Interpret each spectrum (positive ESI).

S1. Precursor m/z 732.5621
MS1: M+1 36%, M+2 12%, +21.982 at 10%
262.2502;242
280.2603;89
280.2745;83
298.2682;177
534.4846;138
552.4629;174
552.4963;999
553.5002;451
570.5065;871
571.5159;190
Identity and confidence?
Likely formula C40H77NO10 ([M+H]+, ion C40H78NO10+). (p = 0.92). tR 218 s. Collision energy 20.
Peak formulas, by exact mass: 570.5065: C34H68NO5+ | 552.4963: C34H66NO4+ | 552.4629: C33H62NO5+ | 534.4846: C34H64NO3+

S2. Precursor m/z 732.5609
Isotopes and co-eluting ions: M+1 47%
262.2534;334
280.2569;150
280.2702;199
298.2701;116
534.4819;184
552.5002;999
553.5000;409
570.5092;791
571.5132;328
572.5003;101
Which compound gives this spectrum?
Likely formula C40H77NO10 ([M+H]+, ion C40H78NO10+). Likely class: Sphingolipids. (p = 0.95). tR 219 s. Collision energy 20.
Peak formulas, by exact mass: 570.5092: C34H68NO5+ | 553.5000: C38H65O2+ | 552.5002: C34H66NO4+ | 262.2534: C18H32N+

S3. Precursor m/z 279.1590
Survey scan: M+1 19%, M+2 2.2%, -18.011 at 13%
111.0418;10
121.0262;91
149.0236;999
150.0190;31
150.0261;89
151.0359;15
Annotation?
Likely formula C16H22O4 ([M+H]+, ion C16H23O4+). (p = 0.95). tR 187 s. Collision energy 20.
Peak formulas, by exact mass: 149.0236: C8H5O3+
Ranked candidates for C16H22O4 [M+H]+: Octyl hydrogen phthalate, CCCCCCCCOC(=O)c1ccccc1C(=O)O: 30% | Dibutyl phthalate, CCCCOC(=O)c1ccccc1C(=O)OCCCC: 6% | Butyl isobutyl phthalate, CCCCOC(=O)c1ccccc1C(=O)OCC(C)C: 4% | none of these: 60%

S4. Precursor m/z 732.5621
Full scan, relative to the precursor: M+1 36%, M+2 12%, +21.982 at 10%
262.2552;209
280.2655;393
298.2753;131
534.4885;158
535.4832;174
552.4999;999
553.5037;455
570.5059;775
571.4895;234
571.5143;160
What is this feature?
Likely formula C40H77NO10 ([M+H]+, ion C40H78NO10+). Likely class: Sphingolipids. (p = 0.95). tR 218 s. Collision energy 20.
Peak formulas, by exact mass: 571.4895: C34H67O6+ | 570.5059: C34H68NO5+ | 552.4999: C34H66NO4+ | 535.4832: C38H63O+ | 534.4885: C34H64NO3+ | 298.2753: C18H36NO2+ | 280.2655: C18H34NO+

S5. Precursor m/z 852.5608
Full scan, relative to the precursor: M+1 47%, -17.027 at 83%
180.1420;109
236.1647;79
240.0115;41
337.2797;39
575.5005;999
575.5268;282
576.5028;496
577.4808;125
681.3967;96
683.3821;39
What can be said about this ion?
Lipid: PI 34:2 (C43H79O13P, [M+NH4]+). tR 226 s. Collision energy 20.
Peak formulas, by exact mass: 681.3967: C33H62O12P+ | 577.4808: C36H65O5+ | 575.5005: C37H67O4+ | 240.0115: C2H11NO10P+ | 236.1647: C14H22NO2+

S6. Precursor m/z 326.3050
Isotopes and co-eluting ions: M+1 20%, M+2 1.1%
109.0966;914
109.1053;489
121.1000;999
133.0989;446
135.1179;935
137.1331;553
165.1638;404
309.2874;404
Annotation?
The ion is C20H40NO2+. (p = 0.98). tR 145 s. Collision energy 20.
Peak formulas, by exact mass: 165.1638: C12H21+ | 137.1331: C10H17+ | 135.1179: C10H15+ | 121.1000: C9H13+
Ranked candidates for C20H36O2 [M+NH4]+: C=C1CCC2C(C)(CO)CCCC2(C)C1CCC(C)CCO: 11% | CC(CCCC(C)(C)O)C1CCC2C(=CCO)CCCC21C: 4% | C=C1CCC2C(C)(CO)CCCC2(C)C1CCC(C)(O)CC: 3% | none of these: 82%

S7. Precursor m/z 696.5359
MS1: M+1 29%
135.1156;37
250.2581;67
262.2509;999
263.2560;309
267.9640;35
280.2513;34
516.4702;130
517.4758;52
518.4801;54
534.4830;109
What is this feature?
Likely formula C40H73NO8 ([M+H]+, ion C40H74NO8+). (p = 0.94). tR 226 s. Collision energy 20.
Peak formulas, by exact mass: 518.4801: C30H64NO5+ | 262.2509: C18H32N+

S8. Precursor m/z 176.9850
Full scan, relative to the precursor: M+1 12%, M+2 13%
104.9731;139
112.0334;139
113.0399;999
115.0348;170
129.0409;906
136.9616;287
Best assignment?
Unassigned. tR 31 s. Collision energy 20.

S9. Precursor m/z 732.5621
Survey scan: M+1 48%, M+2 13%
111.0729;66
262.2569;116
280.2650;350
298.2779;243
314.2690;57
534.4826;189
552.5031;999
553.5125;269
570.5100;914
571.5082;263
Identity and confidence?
Likely formula C40H77NO10 ([M+H]+, ion C40H78NO10+). Likely class: Sphingolipids. (p = 0.96). tR 222 s. Collision energy 20.
Peak formulas, by exact mass: 571.5082: C38H67O3+ | 570.5100: C34H68NO5+ | 552.5031: C34H66NO4+ | 314.2690: C18H36NO3+ | 280.2650: C18H34NO+

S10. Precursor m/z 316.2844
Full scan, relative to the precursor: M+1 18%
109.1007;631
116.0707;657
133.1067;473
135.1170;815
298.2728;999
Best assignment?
The ion is C18H38NO3+. (p = 0.98). tR 77 s. Collision energy 20.
Peak formulas, by exact mass: 298.2728: C18H36NO2+ (H2O lost) | 135.1170: C10H15+ | 116.0707: C5H10NO2+ | 109.1007: C8H13+

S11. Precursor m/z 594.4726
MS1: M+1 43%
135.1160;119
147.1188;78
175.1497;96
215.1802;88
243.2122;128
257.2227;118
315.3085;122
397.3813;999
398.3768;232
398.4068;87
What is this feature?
The ion is C35H64NO6+. (p = 0.99). tR 204 s. Collision energy 20.
Peak formulas, by exact mass: 398.3768: C28H48N+ | 397.3813: C29H49+ | 243.2122: C18H27+ | 215.1802: C16H23+ | 135.1160: C10H15+

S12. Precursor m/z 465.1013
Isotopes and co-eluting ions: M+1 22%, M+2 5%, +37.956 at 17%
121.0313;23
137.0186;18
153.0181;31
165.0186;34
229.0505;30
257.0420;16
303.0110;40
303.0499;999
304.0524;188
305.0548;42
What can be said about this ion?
The ion is C21H21O12+. (p = 1.00). tR 16 s. Collision energy 20.
Peak formulas, by exact mass: 303.0499: C15H11O7+

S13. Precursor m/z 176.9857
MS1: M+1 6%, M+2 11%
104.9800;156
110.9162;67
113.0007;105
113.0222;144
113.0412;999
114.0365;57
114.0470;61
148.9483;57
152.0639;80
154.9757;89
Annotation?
Not annotated. tR 29 s. Collision energy 20.

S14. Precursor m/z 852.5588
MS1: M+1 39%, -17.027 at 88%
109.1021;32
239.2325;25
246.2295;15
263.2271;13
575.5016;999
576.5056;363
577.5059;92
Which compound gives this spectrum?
Fragments are those of a phosphatidylinositol. Mass fits PI 34:2, C43H79O13P, as [M+NH4]+. tR 221 s. Collision energy 20.
Peak formulas, by exact mass: 575.5016: C37H67O4+

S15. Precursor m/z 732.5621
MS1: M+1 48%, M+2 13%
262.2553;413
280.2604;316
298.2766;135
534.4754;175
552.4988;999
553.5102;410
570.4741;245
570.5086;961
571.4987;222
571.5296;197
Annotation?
Likely formula C40H77NO10 ([M+H]+, ion C40H78NO10+). (p = 0.94). tR 221 s. Collision energy 20.
Peak formulas, by exact mass: 571.5296: C35H71O5+ | 570.5086: C34H68NO5+ | 570.4741: C33H64NO6+ | 552.4988: C34H66NO4+ | 534.4754: C30H64NO6+ | 298.2766: C18H36NO2+

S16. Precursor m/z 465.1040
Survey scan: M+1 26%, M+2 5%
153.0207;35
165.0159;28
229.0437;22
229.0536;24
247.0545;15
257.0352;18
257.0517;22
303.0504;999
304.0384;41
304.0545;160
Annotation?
Level 2: Spiraeoside | C21H20O12 | [M+H]+ | O=c1c(O)c(-c2ccc(OC3OC(CO)C(O)C(O)C3O)c(O)c2)oc2cc(O)cc(O)c12 A positional isomer or stereoisomer could give the same spectrum. tR 21 s. Collision energy 20.
Peak formulas, by exact mass: 303.0504: C15H11O7+

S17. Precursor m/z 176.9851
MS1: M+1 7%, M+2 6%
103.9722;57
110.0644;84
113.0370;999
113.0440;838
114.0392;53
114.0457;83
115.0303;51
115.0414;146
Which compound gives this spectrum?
Unknown. tR 31 s. Collision energy 20.

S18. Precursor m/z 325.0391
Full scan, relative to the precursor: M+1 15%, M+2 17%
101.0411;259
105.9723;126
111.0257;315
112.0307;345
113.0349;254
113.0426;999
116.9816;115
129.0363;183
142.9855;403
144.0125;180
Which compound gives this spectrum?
No confident match or formula. tR 26 s. Collision energy 20.

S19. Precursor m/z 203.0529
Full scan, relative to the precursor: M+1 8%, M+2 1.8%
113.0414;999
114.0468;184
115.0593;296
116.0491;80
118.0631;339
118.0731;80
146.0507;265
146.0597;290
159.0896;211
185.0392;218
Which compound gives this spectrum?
Not annotated. tR 17 s. Collision energy 20.

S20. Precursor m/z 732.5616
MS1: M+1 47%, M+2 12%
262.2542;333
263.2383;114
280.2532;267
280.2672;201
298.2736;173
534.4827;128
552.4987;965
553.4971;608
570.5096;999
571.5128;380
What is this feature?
Likely formula C40H77NO10 ([M+H]+, ion C40H78NO10+). Likely class: Sphingolipids. (p = 0.96). tR 220 s. Collision energy 20.
Peak formulas, by exact mass: 570.5096: C34H68NO5+ | 553.4971: C38H65O2+ | 552.4987: C34H66NO4+ | 298.2736: C18H36NO2+ | 263.2383: C18H31O+ | 262.2542: C18H32N+

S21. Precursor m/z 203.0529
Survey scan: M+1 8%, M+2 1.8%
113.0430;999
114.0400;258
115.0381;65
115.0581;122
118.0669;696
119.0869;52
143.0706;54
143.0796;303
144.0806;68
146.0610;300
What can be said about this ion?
No annotation. tR 18 s. Collision energy 20.

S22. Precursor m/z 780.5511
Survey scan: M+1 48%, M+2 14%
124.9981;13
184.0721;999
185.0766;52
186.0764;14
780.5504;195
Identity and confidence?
Likely formula C44H78NO8P ([M+H]+, ion C44H79NO8P+). (p = 0.99). tR 228 s. Collision energy 20.
Peak formulas, by exact mass: 780.5504: C44H79NO8P+ (precursor) | 184.0721: C5H15NO4P+

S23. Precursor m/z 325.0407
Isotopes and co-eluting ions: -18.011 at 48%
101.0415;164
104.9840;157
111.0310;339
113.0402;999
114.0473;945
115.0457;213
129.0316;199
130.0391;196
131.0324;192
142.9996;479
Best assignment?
Unknown. tR 30 s. Collision energy 20.

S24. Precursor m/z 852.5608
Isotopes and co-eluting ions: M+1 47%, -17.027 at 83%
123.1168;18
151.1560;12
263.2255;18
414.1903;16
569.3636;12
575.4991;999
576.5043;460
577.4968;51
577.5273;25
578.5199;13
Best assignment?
Fragments are those of a phosphatidylinositol. Mass fits PI 34:2, C43H79O13P, as [M+NH4]+. tR 225 s. Collision energy 20.

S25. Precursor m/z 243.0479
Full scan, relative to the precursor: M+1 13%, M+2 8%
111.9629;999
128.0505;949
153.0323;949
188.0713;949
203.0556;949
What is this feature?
Unassigned. tR 17 s. Collision energy 20.

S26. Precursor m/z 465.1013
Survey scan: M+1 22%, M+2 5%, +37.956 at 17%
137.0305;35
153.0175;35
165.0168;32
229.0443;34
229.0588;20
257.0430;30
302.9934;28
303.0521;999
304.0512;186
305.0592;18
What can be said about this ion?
The ion is C21H21O12+. (p = 1.00). tR 16 s. Collision energy 20.
Peak formulas, by exact mass: 303.0521: C15H11O7+

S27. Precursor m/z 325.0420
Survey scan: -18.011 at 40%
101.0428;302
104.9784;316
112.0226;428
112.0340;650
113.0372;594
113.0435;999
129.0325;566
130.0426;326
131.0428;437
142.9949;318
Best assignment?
Unassigned. tR 28 s. Collision energy 20.

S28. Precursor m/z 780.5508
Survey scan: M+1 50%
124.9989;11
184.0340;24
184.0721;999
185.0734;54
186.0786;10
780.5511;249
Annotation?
phosphatidylcholine; PC 36:5; C44H78NO8P; [M+H]+. tR 225 s. Collision energy 20.
Peak formulas, by exact mass: 780.5511: C44H79NO8P+ (precursor) | 184.0721: C5H15NO4P+

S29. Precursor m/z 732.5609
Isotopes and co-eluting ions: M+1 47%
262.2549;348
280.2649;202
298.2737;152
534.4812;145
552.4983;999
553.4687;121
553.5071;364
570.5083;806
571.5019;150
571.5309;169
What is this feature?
Likely formula C40H77NO10 ([M+H]+, ion C40H78NO10+). (p = 0.91). tR 219 s. Collision energy 20.
Peak formulas, by exact mass: 571.5309: C35H71O5+ | 570.5083: C34H68NO5+ | 552.4983: C34H66NO4+ | 298.2737: C18H36NO2+ | 280.2649: C18H34NO+ | 262.2549: C18H32N+

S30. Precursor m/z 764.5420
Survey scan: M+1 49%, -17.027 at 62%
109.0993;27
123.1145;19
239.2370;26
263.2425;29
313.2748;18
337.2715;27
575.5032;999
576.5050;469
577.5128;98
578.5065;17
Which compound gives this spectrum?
phosphatidylglycerol (or its isomer BMP); PG 34:2; C40H75O10P; [M+NH4]+. tR 227 s. Collision energy 20.
Peak formulas, by exact mass: 575.5032: C37H67O4+

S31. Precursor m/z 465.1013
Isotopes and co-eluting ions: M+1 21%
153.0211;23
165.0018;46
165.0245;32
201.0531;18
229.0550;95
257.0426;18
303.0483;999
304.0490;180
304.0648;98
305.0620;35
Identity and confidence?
The ion is C21H21O12+. (p = 1.00). tR 18 s. Collision energy 20.
Peak formulas, by exact mass: 303.0483: C15H11O7+ | 229.0550: C6H13O9+ | 165.0018: C4H5O7+

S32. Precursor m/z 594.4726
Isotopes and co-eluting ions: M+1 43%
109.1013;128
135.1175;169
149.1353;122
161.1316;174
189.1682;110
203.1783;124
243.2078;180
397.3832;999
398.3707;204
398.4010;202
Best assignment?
The ion is C35H64NO6+. (p = 0.99). tR 204 s. Collision energy 20.
Peak formulas, by exact mass: 398.4010: C25H52NO2+ | 397.3832: C29H49+ | 203.1783: C15H23+ | 161.1316: C12H17+ | 135.1175: C10H15+ | 109.1013: C8H13+

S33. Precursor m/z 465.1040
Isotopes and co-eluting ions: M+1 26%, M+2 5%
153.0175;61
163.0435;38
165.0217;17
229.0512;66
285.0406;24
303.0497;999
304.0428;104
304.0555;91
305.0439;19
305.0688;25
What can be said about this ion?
Neutral formula C21H20O12 ([M+H]+); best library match Hyperoside, SMILES O=c1c(OC2OC(CO)C(O)C(O)C2O)c(-c2ccc(O)c(O)c2)oc2cc(O)cc(O)c12. The spectrum does not separate it from Spiraeoside (O=c1c(O)c(-c2ccc(OC3OC(CO)C(O)C(O)C3O)c(O)c2)oc2cc(O)cc(O)c12). tR 20 s. Collision energy 20.
Peak formulas, by exact mass: 303.0497: C15H11O7+ | 285.0406: C15H9O6+ | 229.0512: C13H9O4+ | 153.0175: C7H5O4+

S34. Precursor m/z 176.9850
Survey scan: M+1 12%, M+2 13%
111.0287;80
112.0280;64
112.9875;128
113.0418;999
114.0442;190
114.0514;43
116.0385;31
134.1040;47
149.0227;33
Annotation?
Not annotated. tR 32 s. Collision energy 20.

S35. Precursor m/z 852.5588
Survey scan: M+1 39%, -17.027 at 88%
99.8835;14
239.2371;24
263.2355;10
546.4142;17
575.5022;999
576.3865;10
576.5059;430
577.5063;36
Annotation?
Lipid: PI 34:2 (C43H79O13P, [M+NH4]+). tR 222 s. Collision energy 20.
Peak formulas, by exact mass: 575.5022: C37H67O4+

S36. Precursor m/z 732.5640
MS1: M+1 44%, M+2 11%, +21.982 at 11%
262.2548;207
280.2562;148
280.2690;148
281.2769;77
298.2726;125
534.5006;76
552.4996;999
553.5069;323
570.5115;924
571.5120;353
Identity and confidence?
Likely formula C40H77NO10 ([M+H]+, ion C40H78NO10+). (p = 0.95). tR 219 s. Collision energy 20.
Peak formulas, by exact mass: 570.5115: C34H68NO5+ | 552.4996: C34H66NO4+ | 298.2726: C18H36NO2+ | 262.2548: C18H32N+

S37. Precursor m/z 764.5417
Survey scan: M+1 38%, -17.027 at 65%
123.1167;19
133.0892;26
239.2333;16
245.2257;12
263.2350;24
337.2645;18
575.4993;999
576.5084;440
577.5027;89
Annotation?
The ion is C40H79NO10P+. (p = 0.98). tR 229 s. Collision energy 20.
Peak formulas, by exact mass: 577.5027: C33H69O7+ | 576.5084: C33H71NO4P+

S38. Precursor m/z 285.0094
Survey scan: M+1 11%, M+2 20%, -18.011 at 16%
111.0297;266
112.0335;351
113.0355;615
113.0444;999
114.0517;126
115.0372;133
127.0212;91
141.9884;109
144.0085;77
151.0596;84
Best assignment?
Unknown. tR 27 s. Collision energy 20.

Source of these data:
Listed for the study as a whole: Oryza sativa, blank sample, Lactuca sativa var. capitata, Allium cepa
MS platform: Waters Xevo G2 Q-Tof
Sample metadata: organism: Allium cepa; tissue: bulb
Data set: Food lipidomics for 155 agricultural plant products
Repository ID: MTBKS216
